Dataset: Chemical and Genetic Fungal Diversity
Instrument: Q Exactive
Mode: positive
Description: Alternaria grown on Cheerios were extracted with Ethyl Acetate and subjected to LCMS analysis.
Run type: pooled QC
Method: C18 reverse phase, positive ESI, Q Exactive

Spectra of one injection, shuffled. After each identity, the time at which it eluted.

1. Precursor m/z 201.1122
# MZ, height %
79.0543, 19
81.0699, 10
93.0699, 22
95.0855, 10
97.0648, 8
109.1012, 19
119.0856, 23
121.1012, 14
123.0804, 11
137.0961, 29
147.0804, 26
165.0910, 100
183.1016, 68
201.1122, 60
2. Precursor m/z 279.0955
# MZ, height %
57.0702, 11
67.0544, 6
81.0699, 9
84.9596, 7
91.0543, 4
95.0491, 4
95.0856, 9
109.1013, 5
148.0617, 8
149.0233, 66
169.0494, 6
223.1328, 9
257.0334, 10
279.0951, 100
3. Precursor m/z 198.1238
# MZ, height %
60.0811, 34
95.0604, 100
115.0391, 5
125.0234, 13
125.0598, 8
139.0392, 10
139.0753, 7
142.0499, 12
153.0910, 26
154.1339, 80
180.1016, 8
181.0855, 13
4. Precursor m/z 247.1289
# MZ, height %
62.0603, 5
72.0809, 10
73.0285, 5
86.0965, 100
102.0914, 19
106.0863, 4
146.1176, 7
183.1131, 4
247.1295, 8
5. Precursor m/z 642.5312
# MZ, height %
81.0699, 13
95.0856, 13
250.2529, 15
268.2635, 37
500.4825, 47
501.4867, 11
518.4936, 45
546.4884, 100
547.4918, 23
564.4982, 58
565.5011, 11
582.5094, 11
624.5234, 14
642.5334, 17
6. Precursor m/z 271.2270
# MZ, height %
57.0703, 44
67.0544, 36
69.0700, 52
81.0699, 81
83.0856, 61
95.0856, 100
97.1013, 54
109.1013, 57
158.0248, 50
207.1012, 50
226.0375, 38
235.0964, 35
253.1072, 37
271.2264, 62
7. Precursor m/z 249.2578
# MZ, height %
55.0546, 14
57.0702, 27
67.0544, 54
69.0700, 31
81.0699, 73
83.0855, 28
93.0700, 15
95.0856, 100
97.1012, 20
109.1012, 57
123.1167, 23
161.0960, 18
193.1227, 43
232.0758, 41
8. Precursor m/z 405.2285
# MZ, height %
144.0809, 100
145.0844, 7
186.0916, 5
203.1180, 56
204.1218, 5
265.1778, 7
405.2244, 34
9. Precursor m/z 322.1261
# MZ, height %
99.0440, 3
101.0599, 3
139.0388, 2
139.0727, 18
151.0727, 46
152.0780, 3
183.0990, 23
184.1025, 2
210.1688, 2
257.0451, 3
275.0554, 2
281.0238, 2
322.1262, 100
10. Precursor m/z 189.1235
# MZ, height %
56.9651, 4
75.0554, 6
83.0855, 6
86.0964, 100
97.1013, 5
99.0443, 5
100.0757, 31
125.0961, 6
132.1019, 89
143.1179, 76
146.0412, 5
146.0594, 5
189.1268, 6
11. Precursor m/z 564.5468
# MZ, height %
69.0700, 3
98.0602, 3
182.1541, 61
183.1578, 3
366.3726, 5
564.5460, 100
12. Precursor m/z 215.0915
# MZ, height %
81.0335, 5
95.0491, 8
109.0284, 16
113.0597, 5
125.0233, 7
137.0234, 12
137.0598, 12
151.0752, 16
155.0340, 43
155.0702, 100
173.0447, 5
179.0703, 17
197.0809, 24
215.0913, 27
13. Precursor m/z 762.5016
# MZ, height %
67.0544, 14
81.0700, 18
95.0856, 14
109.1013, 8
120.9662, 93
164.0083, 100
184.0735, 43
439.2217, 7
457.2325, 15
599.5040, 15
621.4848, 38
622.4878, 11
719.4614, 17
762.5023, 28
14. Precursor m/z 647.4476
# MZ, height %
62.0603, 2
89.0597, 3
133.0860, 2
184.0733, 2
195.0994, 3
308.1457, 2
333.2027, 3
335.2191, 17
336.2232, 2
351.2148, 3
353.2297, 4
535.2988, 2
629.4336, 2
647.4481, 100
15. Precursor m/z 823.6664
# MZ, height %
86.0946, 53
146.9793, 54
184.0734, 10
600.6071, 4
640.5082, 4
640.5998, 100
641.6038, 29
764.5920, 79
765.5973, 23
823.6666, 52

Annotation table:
1 (201.1122): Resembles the [M+H]+ spectrum of 3-(5,6-dihydroxyheptyl)-4-methyl-2H-furan-5-one (CC1=C(CCCCC(O)C(C)O)COC1=O, m/z 229.1434); the precursor differs by -C2H4. That gives C10H16O4 ([M+H]+). The formula is firmer than the structure. RT 2.04 min.
Peak assignments: 79.0543 = C6H7+; 81.0699 = C6H9+; 93.0699 = C7H9+; 95.0855 = C7H11+; 97.0648 = C6H9O+; 109.1012 = C8H13+ (loss of C2H4O4); 119.0856 = C9H11+ (loss of CH6O4); 121.1012 = C9H13+ (loss of CH4O4); 123.0804 = C8H11O+ (loss of C2H6O3); 137.0961 = C9H13O+ (loss of CH2O2 + H2O); 147.0804 = C10H11O+ (loss of 3 H2O); 165.0910 = C10H13O2+ (loss of 2 H2O); 183.1016 = C10H15O3+ (loss of H2O); 201.1122 = C10H17O4+ (precursor)
2 (279.0955): The ion is C11H16N2NaO5+. This ion alone may not settle the call. Estimated probability 0.91. RT 0.83 min.
Peak assignments: 57.0702 = C4H9+; 67.0544 = C5H7+; 81.0699 = C6H9+; 91.0543 = C7H7+; 95.0491 = C6H7O+; 95.0856 = C7H11+; 109.1013 = C8H13+; 149.0233 = C8H5O3+; 169.0494 = C8H9O4+; 279.0951 = C11H16N2NaO5+ (precursor)
3 (198.1238): The ion is C9H16N3O2+. RT 0.28 min.
Peak assignments: 60.0811 = C3H10N+; 95.0604 = C5H7N2+; 125.0598 = C7H9O2+ (loss of C2H7N3); 139.0753 = C8H11O2+ (loss of CH5N3); 154.1339 = C8H16N3+ (loss of CO2)
Candidates for C9H15N3O2 [M+H]+, with the chance of each: Hercynine, C[N+](C)(C)C(Cc1cnc[nH]1)C(=O)[O-] 25%; something else 75%
4 (247.1289): Ion C10H19N2O5+, likely [M+H]+ of C10H18N2O5; structure open. Class: Carboxylic acids and derivatives. Estimated probability 0.91. RT 0.40 min.
Peak assignments: 62.0603 = C2H8NO+; 72.0809 = C4H10N+; 73.0285 = C3H5O2+; 86.0965 = C5H12N+; 102.0914 = C5H12NO+; 106.0863 = C4H12NO2+; 146.1176 = C7H16NO2+; 183.1131 = C9H15N2O2+ (loss of CH2O2 + H2O); 247.1295 = C10H19N2O5+ (precursor)
Candidates for C10H18N2O5 [M+H]+, with the chance of each: Ile-Asp, CCC(C)C(N)C(=O)NC(CC(=O)O)C(=O)O 14%; Leu-Asp, CC(C)CC(N)C(=O)NC(CC(=O)O)C(=O)O 12%; Asp-Ile, CCC(C)C(NC(=O)C(N)CC(=O)O)C(=O)O 3%; something else 71%
5 (642.5312): Best ion formula, uncertain: C37H72NO7+. RT 8.00 min.
Peak assignments: 81.0699 = C6H9+; 95.0856 = C7H11+; 250.2529 = C17H32N+; 268.2635 = C17H34NO+; 500.4825 = C34H62NO+; 518.4936 = C34H64NO2+; 546.4884 = C35H64NO3+ (loss of C2H8O4); 564.4982 = C35H66NO4+ (loss of C2H6O3); 582.5094 = C35H68NO5+ (loss of C2H4O2); 642.5334 = C37H72NO7+ (precursor)
6 (271.2270): The ion is C16H31O3+. Estimated probability 0.91. RT 1.34 min.
Peak assignments: 57.0703 = C4H9+; 67.0544 = C5H7+; 69.0700 = C5H9+; 81.0699 = C6H9+; 83.0856 = C6H11+; 95.0856 = C7H11+; 97.1013 = C7H13+; 109.1013 = C8H13+; 271.2264 = C16H31O3+ (precursor)
7 (249.2578): The ion is C18H33+. Estimated probability 1.00. RT 0.16 min.
Peak assignments: 55.0546 = C4H7+; 57.0702 = C4H9+; 67.0544 = C5H7+; 69.0700 = C5H9+; 81.0699 = C6H9+; 83.0855 = C6H11+; 93.0700 = C7H9+; 95.0856 = C7H11+; 97.1012 = C7H13+; 109.1012 = C8H13+; 123.1167 = C9H15+
8 (405.2285): The ion is C24H29N4O2+. Class: Indoles and derivatives. Estimated probability 0.99. RT 3.47 min.
Peak assignments: 144.0809 = C10H10N+; 186.0916 = C12H12NO+; 203.1180 = C12H15N2O+; 405.2244 = C24H29N4O2+ (precursor)
9 (322.1261): The ion is C14H21NNaO6+. This ion alone may not settle the call. Estimated probability 0.91. RT 0.65 min.
Peak assignments: 99.0440 = C5H7O2+; 101.0599 = C5H9O2+; 139.0388 = C7H7O3+; 139.0727 = C6H12NaO2+; 151.0727 = C7H12NaO2+; 183.0990 = C8H16NaO3+; 322.1262 = C14H21NNaO6+ (precursor)
10 (189.1235): [M+H]+ of C8H16N2O3. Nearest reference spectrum Gly-Leu, CC(C)CC(NC(=O)CN)C(=O)O; the fit is partial, so an isomer is as likely. Ambiguous: Gly-Ile (CCC(C)C(NC(=O)CN)C(=O)O) fits too. Compound class: Organic acids and derivatives > Carboxylic acids and derivatives. RT 0.57 min.
Peak assignments: 75.0554 = C2H7N2O+; 86.0964 = C5H12N+; 132.1019 = C6H14NO2+ (loss of C2H3NO); 143.1179 = C7H15N2O+ (loss of CH2O2)
11 (564.5468): Best ion formula, uncertain: C35H70N3O2+. This ion alone may not settle the call. Estimated probability 0.65. RT 9.11 min.
Peak assignments: 69.0700 = C5H9+; 98.0602 = C5H8NO+; 182.1541 = C11H20NO+; 366.3726 = C24H48NO+; 564.5460 = C35H70N3O2+ (precursor)
12 (215.0915): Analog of Papyracillic acid A (C=C1C(C)C(C)(O)OC12OC(=O)C=C2OC); mass difference -12.0000, -C. Formula C10H14O5, [M+H]+. The formula is firmer than the structure. RT 1.00 min.
Peak assignments: 81.0335 = C5H5O+; 95.0491 = C6H7O+; 109.0284 = C6H5O2+; 113.0597 = C6H9O2+; 125.0233 = C6H5O3+ (loss of C4H10O2); 137.0234 = C7H5O3+ (loss of C3H10O2); 137.0598 = C8H9O2+ (loss of C2H6O3); 151.0752 = C9H11O2+ (loss of CH2O2 + H2O); 155.0340 = C7H7O4+ (loss of C3H8O); 155.0702 = C8H11O3+ (loss of C2H4O2); 179.0703 = C10H11O3+ (loss of 2 H2O); 197.0809 = C10H13O4+ (loss of H2O); 215.0913 = C10H15O5+ (precursor)
13 (762.5016): The ion is C41H74NNaO8P+. Class: Glycerophospholipids. Estimated probability 0.94. RT 12.04 min.
Peak assignments: 67.0544 = C5H7+; 81.0700 = C6H9+; 95.0856 = C7H11+; 109.1013 = C8H13+; 164.0083 = C2H8NNaO4P+; 439.2217 = C21H37NaO6P+; 457.2325 = C21H39NaO7P+; 599.5040 = C39H67O4+; 621.4848 = C39H66NaO4+; 719.4614 = C39H69NaO8P+ (loss of C2H5N); 762.5023 = C41H74NNaO8P+ (precursor)
14 (647.4476): The ion is C36H64NaO8+. Estimated probability 0.93. RT 7.31 min.
Peak assignments: 184.0733 = C9H12O4+•; 195.0994 = C9H16NaO3+; 333.2027 = C18H30NaO4+; 335.2191 = C18H32NaO4+; 351.2148 = C18H32NaO5+; 353.2297 = C18H34NaO5+; 647.4481 = C36H64NaO8+ (precursor)
15 (823.6664): Lipid SM 41:1;O2 (C46H93N2O6P, [M+Na]+); chains and positions are not fixed. RT 12.08 min.
Peak assignments: 640.5082 = C37H71NO5P+; 640.5998 = C41H79NNaO2+; 764.5920 = C43H84NNaO6P+ (loss of C3H9N); 823.6666 = C46H93N2NaO6P+ (precursor)
